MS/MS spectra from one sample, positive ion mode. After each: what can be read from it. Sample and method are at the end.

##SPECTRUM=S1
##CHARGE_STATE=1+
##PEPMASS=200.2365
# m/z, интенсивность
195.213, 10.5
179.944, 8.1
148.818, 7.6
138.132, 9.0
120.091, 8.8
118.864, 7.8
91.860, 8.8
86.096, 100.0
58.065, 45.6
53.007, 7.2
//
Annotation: Composition C13H30N+; not identified further. tR 710 s. Energy setting: 35.
Peak formulas, by exact mass: 58.065 = C3H8N+ | 86.096 = C5H12N+

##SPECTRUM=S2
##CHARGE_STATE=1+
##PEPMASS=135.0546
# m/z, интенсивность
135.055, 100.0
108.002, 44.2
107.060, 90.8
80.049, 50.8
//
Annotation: Composition C7H7N2O+; not identified further. tR 684 s. Energy setting: 35.
Peak formulas, by exact mass: 80.049 = C5H6N+ loss of C2HNO | 107.060 = C6H7N2+ loss of CO | 135.055 = precursor

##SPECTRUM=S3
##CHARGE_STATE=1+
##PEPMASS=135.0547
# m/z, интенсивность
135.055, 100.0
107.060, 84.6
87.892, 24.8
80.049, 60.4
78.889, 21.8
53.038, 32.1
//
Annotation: Composition C7H7N2O+; not identified further. tR 706 s. Energy setting: 35.
Peak formulas, by exact mass: 53.038 = C4H5+ loss of C3H2N2O | 80.049 = C5H6N+ loss of C2HNO | 107.060 = C6H7N2+ loss of CO | 135.055 = precursor
Ranked candidates: 4-(1H-imidazol-5-yl)but-3-ynal, O=CCC#Cc1cnc[nH]1 as [M+H]+, p=0.06 | 3,5-diaminobenzoic acid, Nc1cc(N)cc(C(=O)O)c1 as [M+H-H2O]+, p=0.05 | 5,6-dihydropyrrolo[2,3-c]pyridin-7-one, O=C1NCC=C2C=CN=C12 as [M+H]+, p=0.04 | not listed, p=0.85

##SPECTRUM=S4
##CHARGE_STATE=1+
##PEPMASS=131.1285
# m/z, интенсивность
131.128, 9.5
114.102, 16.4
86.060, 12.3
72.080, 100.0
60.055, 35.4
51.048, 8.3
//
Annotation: Best structure, with high confidence: Agmatine, N=C(N)NCCCCN (C5H14N4, [M+H]+). Class: Organonitrogen compounds. tR 658 s. Energy setting: 35.
Peak formulas, by exact mass: 72.080 = C4H10N+ from *CCCCN | 114.102 = C5H12N3+ loss of NH3 | 131.128 = precursor
Ranked candidates for C5H14N4 [M+H]+: Agmatine, N=C(N)NCCCCN, p=0.94 | not listed, p=0.06

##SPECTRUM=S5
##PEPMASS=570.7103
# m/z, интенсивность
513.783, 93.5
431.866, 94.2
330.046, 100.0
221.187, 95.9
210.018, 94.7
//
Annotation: Unassigned. tR 695 s. Energy setting: 35.

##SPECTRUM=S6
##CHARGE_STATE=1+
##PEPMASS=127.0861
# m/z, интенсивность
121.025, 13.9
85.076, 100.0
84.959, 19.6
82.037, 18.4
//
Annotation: Composition C6H11N2O+; not identified further. tR 691 s. Energy setting: 35.
Peak formulas, by exact mass: 85.076 = C4H9N2+ loss of C2H2O

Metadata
Organism: Homo sapiens
MS platform: Obitrap ID-X Tribrid
Study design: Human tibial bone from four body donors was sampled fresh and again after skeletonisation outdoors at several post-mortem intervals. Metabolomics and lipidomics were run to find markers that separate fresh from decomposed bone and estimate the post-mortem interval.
Method: HILIC, positive ESI, metabolomics
Time: 2-10 days (fresh, pre-placement)
Clinical group: deceased body donor
Material: tibial bone
Decomposition stage: Fresh
Project: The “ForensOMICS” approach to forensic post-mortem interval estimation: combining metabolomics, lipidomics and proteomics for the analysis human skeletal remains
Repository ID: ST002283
